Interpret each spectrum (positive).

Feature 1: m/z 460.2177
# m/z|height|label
131.0857|3|
135.0808|5|C9H11O+
157.1012|3|
163.0746|3|
171.1165|5|C13H15+
173.1320|14|C13H17+
181.1010|4|
189.0909|11|C12H13O2+
199.1116|22|C14H15O+
217.1223|31|C14H17O2+
227.1062|8|C15H15O2+
245.1169|100|C15H17O3+
247.1332|4|C15H19O3+
422.9185|4|
Call: C21H34NO10+; most likely C21H30O10 as [M+NH4]+. No structure assigned. It comes off at 3.4 min.

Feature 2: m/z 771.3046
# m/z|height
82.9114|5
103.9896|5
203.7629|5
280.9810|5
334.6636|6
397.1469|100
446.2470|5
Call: Unknown. It comes off at 3.6 min.

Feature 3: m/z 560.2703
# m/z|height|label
241.1590|31|C17H21O+
283.1688|24|C19H23O2+
285.1486|42|C18H21O3+
299.1646|16|C19H23O3+
301.1797|75|C19H25O3+
303.1590|100|C18H23O4+
313.1430|12|
317.1749|20|C19H25O4+
321.1684|23|C18H25O5+
331.1170|9|
331.1533|97|
345.1701|49|
349.1644|91|C19H25O6+
363.1799|73|C20H27O6+ loss of C6H15NO6
Call: C26H42NO12+; most likely C26H38O12 as [M+NH4]+. No structure assigned. It comes off at 3.7 min.

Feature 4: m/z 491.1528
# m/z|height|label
97.8582|4|
100.0468|4|
205.0469|95|C9H10NaO4+
241.9115|5|
266.0758|70|C11H15NaO6+•
267.0842|10|C11H16NaO6+
299.1192|5|
461.1405|5|C21H26NaO10+ loss of CH2O
491.1520|100|C22H28NaO11+ precursor
Call: C22H28NaO11+; most likely C22H28O11 as [M+Na]+. No structure assigned. It comes off at 4.1 min.
Possible structures for C22H28O11 [M+Na]+ (probability): COc1cc(C(=O)C(CO)Oc2c(OC)cc(C(O)C(O)CO)cc2OC)cc(OC)c1O (in silico) 0.19 | other 0.81

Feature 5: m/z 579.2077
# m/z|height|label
85.0291|2|
116.0169|2|
167.0701|84|C9H11O3+
173.0598|15|C11H9O2+
181.0495|22|C9H9O4+
205.0856|6|C12H13O3+
233.0807|22|C13H13O4+
235.0956|16|C13H15O4+
387.1432|73|C21H23O7+ loss of C7H12O6
417.1536|38|C22H25O8+ loss of C6H10O5
579.2070|100|C28H35O13+ precursor
Call: Ion formula C28H35O13+; adduct and structure open. Class: Lignan glycosides. It comes off at 4.1 min.

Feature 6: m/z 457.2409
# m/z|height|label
183.0991|46|C8H16NaO3+
203.0525|10|C6H12NaO6+
277.1771|9|C15H26NaO3+ loss of C6H12O6
457.2411|100|C21H38NaO9+ precursor
Call: Ion formula C21H38NaO9+; adduct and structure open. It comes off at 4.1 min.

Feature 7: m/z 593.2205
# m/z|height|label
175.0363|2|C8H8NaO3+
185.0411|1|
219.0623|3|C10H12NaO4+
234.0859|11|C11H15NaO4+•
337.0893|1|C14H18NaO8+
351.1048|8|C15H20NaO8+
363.1047|2|C16H20NaO8+
365.1205|5|C16H22NaO8+
381.1157|2|C16H22NaO9+
397.2574|1|
431.1677|15|C21H28NaO8+ loss of C6H10O5
563.2080|2|C26H36NaO12+ loss of CH2O
593.2200|100|C27H38NaO13+ precursor
Call: C27H38NaO13+; most likely C27H38O13 as [M+Na]+. No structure assigned. Class: Lignan glycosides. It comes off at 4.2 min.
Possible structures for C27H38O13 [M+Na]+ (probability): COc1cc(C(O)C(CO)Oc2c(OC)cc(CCCO)cc2OC)ccc1OC1OC(CO)C(O)C(O)C1O 0.43 | other 0.57

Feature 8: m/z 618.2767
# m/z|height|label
82.9066|3|
84.0812|6|
151.0759|3|
177.0544|6|C10H9O3+
181.0854|5|C10H13O3+
193.0852|19|C11H13O3+
209.0807|50|C11H13O4+
211.0963|100|C11H15O4+
337.8637|4|
347.2399|3|
370.6527|3|
469.9729|3|
482.2460|4|
551.2667|3|
Call: C28H44NO14+; most likely C28H40O14 as [M+NH4]+. No structure assigned. Class: Lignan glycosides. It comes off at 4.2 min.
Possible structures for C28H40O14 [M+NH4]+ (probability): COc1cc(C(OC2OC(CO)C(O)C(O)C2O)C(CO)Oc2c(OC)cc(CCCO)cc2OC)cc(OC)c1O (in silico) 0.06 | COc1cc(CCCO)cc(OC)c1OC(CO)C(O)c1cc(OC)c(OC2OC(CO)C(O)C(O)C2O)c(OC)c1 (in silico) 0.04 | COc1cc(C(O)C(COC2OC(CO)C(O)C(O)C2O)Oc2c(OC)cc(CCCO)cc2OC)cc(OC)c1O (in silico) 0.03 | other 0.87

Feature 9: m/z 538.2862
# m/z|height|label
71.0498|3|
119.0858|2|
127.1119|10|C8H15O+
143.1066|14|C8H15O2+
145.1009|5|C11H13+
151.1116|8|C10H15O+
201.1636|7|C15H21+
219.1741|38|C15H23O+
237.1846|100|C15H25O2+
255.1951|22|C15H27O3+
Call: C24H44NO12+; most likely C24H40O12 as [M+NH4]+. No structure assigned. It comes off at 4.2 min.

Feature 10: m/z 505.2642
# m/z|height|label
69.0342|3|
85.0289|3|
87.0445|6|C4H7O2+
95.0858|4|
97.0288|7|C5H5O2+
115.0391|15|C5H7O3+
119.0856|16|C9H11+
133.0493|13|C5H9O4+
133.1011|13|C10H13+
135.1172|3|
175.1480|100|C13H19+
193.1582|12|C13H21O+
205.0468|8|
211.1692|10|C13H23O2+
Call: Ion formula C24H41O11+; adduct and structure open. It comes off at 4.3 min.

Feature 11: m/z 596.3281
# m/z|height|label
71.0498|10|C4H7O+
85.0289|9|C4H5O2+
109.1013|12|C8H13+
119.0856|13|C9H11+
125.0962|22|C8H13O+
127.1117|39|C8H15O+
133.1011|9|C10H13+
143.1066|77|C8H15O2+
145.0495|9|C6H9O4+
145.1010|28|C11H13+
191.1792|14|C14H23+
201.1636|55|C15H21+
219.1741|100|C15H23O+
237.1845|36|C15H25O2+
Call: C27H50NO13+; most likely C27H46O13 as [M+NH4]+. No structure assigned. It comes off at 4.3 min.

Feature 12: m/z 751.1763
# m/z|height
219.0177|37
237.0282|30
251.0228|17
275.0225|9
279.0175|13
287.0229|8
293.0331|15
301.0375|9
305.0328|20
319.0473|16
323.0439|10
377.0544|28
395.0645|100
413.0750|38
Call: No annotation. It comes off at 4.4 min.

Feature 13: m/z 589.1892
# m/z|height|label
72.9037|1|
82.9000|2|
102.8883|1|
219.0628|5|C10H12NaO4+
230.0545|4|C11H11NaO4+•
351.1042|16|C15H20NaO8+
363.1028|2|
365.1193|12|C16H22NaO8+
381.1120|2|
427.1364|17|C21H24NaO8+ loss of C6H10O5
589.1884|100|C27H34NaO13+ precursor
Call: C27H34NaO13+; most likely C27H34O13 as [M+Na]+. No structure assigned. Class: Lignan glycosides. It comes off at 4.4 min.

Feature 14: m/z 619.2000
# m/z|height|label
153.0184|2|C7H5O4+
205.0473|9|C9H10NaO4+
225.0968|2|C8H17O7+
230.0546|4|C11H11NaO4+•
249.0729|5|C11H14NaO5+
340.1992|2|
367.0681|4|C16H15O10+
381.1144|19|C16H22NaO9+
391.1989|3|
395.1305|12|C17H24NaO9+
409.0822|2|
449.8712|2|
457.1465|39|C22H26NaO9+ loss of C6H10O5
619.2016|100|C28H36NaO14+ precursor
Call: C28H36NaO14+; most likely C28H36O14 as [M+Na]+. No structure assigned. It comes off at 4.5 min.
Possible structures for C28H36O14 [M+Na]+ (probability): COc1cc(C=CC=O)cc(OC)c1OC(CO)C(O)c1cc(OC)c(OC2OC(CO)C(O)C(O)C2O)c(OC)c1 (in silico) 0.11 | other 0.89

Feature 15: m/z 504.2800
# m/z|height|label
86.0968|19|C5H12N+
132.1019|38|C6H14NO2+
133.1012|9|C10H13+
147.1167|8|C11H15+
175.1118|16|C12H15O+
193.1221|37|C12H17O2+
208.1692|3|
254.1748|11|C14H24NO3+
260.2012|9|C17H26NO+
278.2114|15|C17H28NO2+
294.2064|9|C17H28NO3+
306.2058|26|C18H28NO3+ loss of C6H14O7
324.2165|100|C18H30NO4+ loss of C6H12O6
342.2269|19|C18H32NO5+ loss of C6H10O5
Call: C24H42NO10+; most likely C24H41NO10 as [M+H]+. No structure assigned. It comes off at 4.5 min.
Possible structures for C24H41NO10 [M+H]+ (probability): CCC(C)C(NC(=O)CC1CCC(O)C1CC=CCCOC1OC(CO)C(O)C(O)C1O)C(=O)O 0.23 | other 0.77

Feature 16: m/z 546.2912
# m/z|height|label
137.0961|14|C9H13O+
165.0909|8|C10H13O2+
195.1016|11|C11H15O3+
257.1895|10|C18H25O+
267.1740|50|C19H23O+
275.2003|9|C18H27O2+
285.1845|59|C19H25O2+
295.1693|7|C20H23O2+
303.1953|24|C19H27O3+
313.1794|55|
321.2058|8|C19H29O4+
331.1900|50|
349.2006|68|C20H29O5+ loss of C6H15NO6
367.2111|100|C20H31O6+ loss of C6H13NO5
Call: C26H44NO11+; most likely C26H40O11 as [M+NH4]+. No structure assigned. It comes off at 4.5 min.

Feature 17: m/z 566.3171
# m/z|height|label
85.0289|10|C4H5O2+
115.0392|22|C5H7O3+
119.0857|16|C9H11+
125.0961|46|C8H13O+
127.1119|31|C8H15O+
133.0494|27|C5H9O4+
140.0680|11|
143.1066|61|C8H15O2+
145.1006|20|C11H13+
191.1794|9|C14H23+
201.1638|47|C15H21+
219.1742|100|C15H23O+
237.1845|29|C15H25O2+
293.2102|14|C18H29O3+
Call: C26H48NO12+; most likely C26H44O12 as [M+NH4]+. No structure assigned. It comes off at 4.6 min.

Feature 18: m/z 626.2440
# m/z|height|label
85.0288|8|C4H5O2+
105.0185|6|C3H5O4+
127.0391|12|C6H7O3+
137.0598|14|C8H9O2+
145.0495|9|C6H9O4+
151.0753|27|C9H11O2+
189.0911|11|C12H13O2+
287.1276|33|C17H19O4+
299.1281|8|C18H19O4+
311.1266|6|C19H19O4+
313.1431|33|C19H21O4+
331.1537|100|C19H23O5+
343.1539|17|C20H23O5+
355.1541|6|C21H23O5+
Call: C29H40NO14+; most likely C29H36O14 as [M+NH4]+. No structure assigned. It comes off at 4.7 min.
Possible structures for C29H36O14 [M+NH4]+ (probability): COc1cc(C2Oc3c(OC)cc(CCCO)cc3C2COC2OC(COC(=O)CC(=O)O)C(O)C(O)C2O)ccc1O (in silico) 0.21 | other 0.79

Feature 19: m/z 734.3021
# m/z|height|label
137.0597|100|C8H9O2+
161.0599|9|C10H9O2+
175.0753|42|C11H11O2+
187.0750|10|C12H11O2+
189.0910|6|C12H13O2+
199.0755|6|C13H11O2+
205.0858|29|C12H13O3+
217.0856|12|C13H13O3+
229.0855|5|C14H13O3+
235.0961|13|C13H15O4+
323.1273|5|C20H19O4+
335.1280|5|C21H19O4+
365.1383|7|C22H21O5+
487.1758|5|
Call: C36H48NO15+; most likely C36H44O15 as [M+NH4]+. No structure assigned. It comes off at 4.8 min.

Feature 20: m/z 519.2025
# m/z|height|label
137.0597|100|C8H9O2+
161.0594|19|C10H9O2+
307.0955|30|C19H15O4+
309.1116|23|C19H17O4+
321.1115|45|C20H17O4+ loss of C10H14O4
327.1225|25|C19H19O5+ loss of C11H12O3
335.1271|21|C21H19O4+ loss of C9H12O4
339.1220|24|C20H19O5+ loss of C10H12O3
347.1280|29|C22H19O4+ loss of C8H12O4
365.1381|30|C22H21O5+ loss of C8H10O3
395.1477|16|C23H23O6+ loss of C7H8O2
448.1505|74|C26H24O7+•
501.1902|24|C30H29O7+ loss of H2O
519.1969|20|C30H31O8+ precursor
Call: Ion formula C30H31O8+; adduct and structure open. It comes off at 4.8 min.

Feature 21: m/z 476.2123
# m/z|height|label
57.0341|5|C3H5O+
69.0341|20|C4H5O+
73.0290|7|C3H5O2+
85.0289|23|C4H5O2+
87.0445|39|C4H7O2+
97.0287|38|C5H5O2+
115.0391|91|C5H7O3+
127.0390|10|C6H7O3+
133.0495|100|C5H9O4+
137.0595|7|
145.0494|12|C6H9O4+
150.0762|14|C5H12NO4+
165.0909|45|C10H13O2+
292.1387|8|
Call: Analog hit: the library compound | CC(C)=CCc1cc(OC2OC(COC3OCC(O)(CO)C3O)C(O)C(O)C2O)ccc1O | [M+NH4]+ | delta -14.0157 | -CH2. 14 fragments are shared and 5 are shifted. Ion C21H34NO11+, neutral C21H30O11. Likely change: one CH2 fewer (demethylated form or lower homolog). The formula is firmer than the structure. It comes off at 4.8 min.

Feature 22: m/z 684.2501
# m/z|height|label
85.0287|7|C4H5O2+
97.0286|7|C5H5O2+
127.0389|13|C6H7O3+
145.0489|9|C6H9O4+
159.0287|7|C6H7O5+
167.0698|23|C9H11O3+
173.0596|14|C11H9O2+
205.0859|100|C12H13O3+
217.0860|20|C13H13O3+
235.0968|27|C13H15O4+
265.1065|29|C14H17O5+
330.1079|10|
383.1486|13|C22H23O6+
401.1585|13|C22H25O7+
Call: C31H42NO16+; most likely C31H38O16 as [M+NH4]+. No structure assigned. It comes off at 4.9 min.
Possible structures for C31H38O16 [M+NH4]+ (probability): COc1cc(C2OCC3C(c4cc(OC)c(OC5OC(COC(=O)CC(=O)O)C(O)C(O)C5O)c(OC)c4)OCC23)cc(OC)c1O (in silico) 0.22 | other 0.78

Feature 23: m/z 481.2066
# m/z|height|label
82.9113|3|
175.1483|3|
205.8088|3|
215.1415|3|
227.0511|4|
245.0631|4|C8H14NaO7+
271.0428|3|
289.0527|92|C9H14NaO9+ loss of C13H20O
293.2528|3|
377.1866|4|
419.2004|4|
437.2149|22|C21H34NaO8+ loss of CO2
463.1930|20|C22H32NaO9+ loss of H2O
481.2029|100|C22H34NaO10+ precursor
Call: C22H34NaO10+; most likely C22H34O10 as [M+Na]+. No structure assigned. It comes off at 4.9 min.
Possible structures for C22H34O10 [M+Na]+ (probability): CC1=CC(O)CC(C)(C)C1C=CC(C)OC1OC(COC(=O)CC(=O)O)C(O)C(O)C1O (in silico) 0.10 | CC1=C(C=CC(C)O)C(C)(C)CC(OC2OC(COC(=O)CC(=O)O)C(O)C(O)C2O)C1 (in silico) 0.04 | other 0.86

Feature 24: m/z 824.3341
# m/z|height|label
93.0338|6|C6H5O+
149.0597|10|C9H9O2+
153.0913|5|C9H13O2+
167.0699|10|C9H11O3+
177.0547|14|C10H9O3+
181.0493|21|C9H9O4+
181.0854|18|C10H13O3+
191.0703|46|C11H11O3+
209.0807|100|C11H13O4+
235.0975|4|
263.0909|19|C14H15O5+
357.1338|6|C20H21O6+
385.1288|8|C21H21O7+
417.1531|21|C22H25O8+
Call: C39H54NO18+; most likely C39H50O18 as [M+NH4]+. No structure assigned. Class: Lignan glycosides. It comes off at 5.0 min.
Possible structures for C39H50O18 [M+NH4]+ (probability): COc1cc(C2OCC3C(c4cc(OC)c(OC(CO)C(O)c5cc(OC)c(OC6OC(CO)C(O)C(O)C6O)c(OC)c5)c(OC)c4)OCC23)cc(OC)c1O 0.09 | COc1cc(C(O)C(CO)Oc2c(OC)cc(C3OCC4C(c5cc(OC)c(OC6OC(CO)C(O)C(O)C6O)c(OC)c5)OCC34)cc2OC)cc(OC)c1O 0.07 | other 0.84

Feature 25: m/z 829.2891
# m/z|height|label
87.9880|3|
205.0471|11|C9H10NaO4+
218.9380|4|C3NaO10+
249.0723|5|
381.1150|13|C16H22NaO9+
395.1306|13|C17H24NaO9+
440.0620|4|
440.1450|11|
449.5088|4|
667.2379|39|C33H40NaO13+ loss of C6H10O5
747.3691|9|
829.2889|100|C39H50NaO18+ precursor
Call: C39H50NaO18+; most likely C39H50O18 as [M+Na]+. No structure assigned. Class: Lignan glycosides. It comes off at 5.0 min.
Possible structures for C39H50O18 [M+Na]+ (probability): COc1cc(C2OCC3C(c4cc(OC)c(OC(CO)C(O)c5cc(OC)c(OC6OC(CO)C(O)C(O)C6O)c(OC)c5)c(OC)c4)OCC23)cc(OC)c1O 0.29 | COc1cc(C(O)C(CO)Oc2c(OC)cc(C3OCC4C(c5cc(OC)c(OC6OC(CO)C(O)C(O)C6O)c(OC)c5)OCC34)cc2OC)cc(OC)c1O 0.07 | COc1cc(C2OCC3C(c4cc(OC)c(OC(CO)C(O)c5ccc(OC)c(OC6OC(CO)C(O)C(O)C6O)c5OC)c(OC)c4)OCC23)cc(OC)c1O (in silico) 0.03 | other 0.61

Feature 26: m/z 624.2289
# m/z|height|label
85.0289|29|C4H5O2+
97.0288|16|C5H5O2+
105.0186|14|C3H5O4+
109.0285|16|C6H5O2+
127.0390|43|C6H7O3+
137.0596|68|C8H9O2+
145.0493|28|C6H9O4+
159.0285|18|C6H7O5+
175.0752|100|C11H11O2+
187.0752|30|C12H11O2+
205.0859|29|C12H13O3+
235.0961|36|C13H15O4+
323.1270|19|C20H19O4+
341.1383|28|C20H21O5+
Call: C29H38NO14+; most likely C29H34O14 as [M+NH4]+. No structure assigned. Class: Lignan glycosides. It comes off at 5.0 min.
Possible structures for C29H34O14 [M+NH4]+ (probability): COc1cc(C2OCC3C(c4ccc(OC5OC(COC(=O)CC(=O)O)C(O)C(O)C5O)c(OC)c4)OCC23)ccc1O (in silico) 0.15 | other 0.85

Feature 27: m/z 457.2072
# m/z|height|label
69.0342|2|
107.0858|7|C8H11+
121.1012|3|
127.0390|3|
133.1012|100|C10H13+
135.0805|5|C9H11O+
137.0961|43|C9H13O+
149.1323|10|C11H17+
163.1482|3|
173.1325|7|C13H17+
191.1429|76|C13H19O+
209.1535|6|C13H21O2+
Call: Ion formula C22H33O10+; adduct and structure open. Class: Fatty Acyls. It comes off at 5.0 min.

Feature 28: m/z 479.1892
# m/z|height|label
213.1251|1|
231.1353|6|C13H20NaO2+
245.0630|2|
271.0422|3|C9H12NaO8+
289.0534|5|C9H14NaO9+ loss of C13H18O
317.0647|3|C14H14NaO7+ loss of C8H18O3
375.1773|2|C19H28NaO6+ loss of C3H4O4
393.1877|12|C19H30NaO7+ loss of C3H2O3
417.1875|3|C21H30NaO7+ loss of CH2O3
435.1986|45|C21H32NaO8+ loss of CO2
479.1882|100|C22H32NaO10+ precursor
Call: C22H32NaO10+; most likely C22H32O10 as [M+Na]+. No structure assigned. It comes off at 5.0 min.
Possible structures for C22H32O10 [M+Na]+ (probability): CC1=CC(=O)CC(C)(C)C1C=CC(C)OC1OC(COC(=O)CC(=O)O)C(O)C(O)C1O (in silico) 0.16 | other 0.84

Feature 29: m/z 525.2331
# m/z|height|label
147.0439|7|C9H7O2+
193.1009|2|C15H13+
221.1329|2|C17H17+
259.1666|2|
283.1323|3|C18H19O3+
289.0524|2|C9H14NaO9+
301.1433|1|
361.1633|1|
421.2180|2|C21H34NaO7+ loss of C3H4O4
439.2299|4|C21H36NaO8+ loss of C3H2O3
463.2294|16|C23H36NaO8+ loss of CH2O3
481.2405|17|C23H38NaO9+ loss of CO2
507.2197|41|C24H36NaO10+ loss of H2O
525.2302|100|C24H38NaO11+ precursor
Call: C24H38NaO11+; most likely C24H38O11 as [M+Na]+. No structure assigned. It comes off at 5.0 min.

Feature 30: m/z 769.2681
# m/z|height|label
123.8301|4|
193.0054|4|
219.0616|4|
351.1043|11|C15H20NaO8+
365.1203|11|C16H22NaO8+
410.1345|12|
505.1645|7|
607.2158|16|C31H36NaO11+ loss of C6H10O5
616.3701|5|
746.2057|9|
769.2668|100|C37H46NaO16+ precursor
Call: C37H46NaO16+; most likely C37H46O16 as [M+Na]+. No structure assigned. It comes off at 5.0 min.
Possible structures for C37H46O16 [M+Na]+ (probability): COc1cc(C2OCC3C(c4cc(OC)c(OC(CO)C(O)c5ccc(OC6OC(CO)C(O)C(O)C6O)c(OC)c5)c(OC)c4)OCC23)ccc1O (in silico) 0.14 | COc1cc(C2OC(c3cc(OC)c(OC(CO)C(O)c4ccc(OC5OC(CO)C(O)C(O)C5O)c(OC)c4)c(OC)c3)C3COCC23)ccc1O 0.04 | other 0.82

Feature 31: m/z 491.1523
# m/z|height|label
86.0969|4|
126.9997|3|
169.0467|11|C6H10NaO4+
227.0522|4|C8H12NaO6+
233.1651|2|
243.0463|4|
243.0993|14|C13H16NaO3+
245.0631|4|C8H14NaO7+
271.0418|3|
287.0357|8|
289.0525|13|C9H14NaO9+
405.1513|14|C19H26NaO8+ loss of C3H2O3
447.1622|74|C21H28NaO9+ loss of CO2
491.1516|100|C22H28NaO11+ precursor
Call: C22H28NaO11+; most likely C22H28O11 as [M+Na]+. No structure assigned. It comes off at 5.0 min.

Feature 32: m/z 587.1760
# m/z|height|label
85.0289|5|C4H5O2+
105.0182|3|
109.0288|2|
127.0391|5|C6H7O3+
249.0894|2|
261.0906|11|C18H13O2+
277.0865|6|C18H13O3+
289.0856|25|C19H13O3+
290.0934|4|
306.0895|4|
309.1115|24|C19H17O4+
321.1118|100|C20H17O4+
339.1223|3|
Call: Ion formula C29H31O13+; adduct and structure open. It comes off at 5.1 min.

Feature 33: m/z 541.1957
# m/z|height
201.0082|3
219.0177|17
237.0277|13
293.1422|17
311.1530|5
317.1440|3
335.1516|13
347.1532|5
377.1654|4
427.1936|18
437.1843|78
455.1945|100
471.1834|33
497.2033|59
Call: Not annotated. It comes off at 5.1 min.

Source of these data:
Source: Matricaria chamomilla var. recutita
Instrument: Orbitrap Fusion
Material: flower
Setting: botanical garden, adult live plants
Title: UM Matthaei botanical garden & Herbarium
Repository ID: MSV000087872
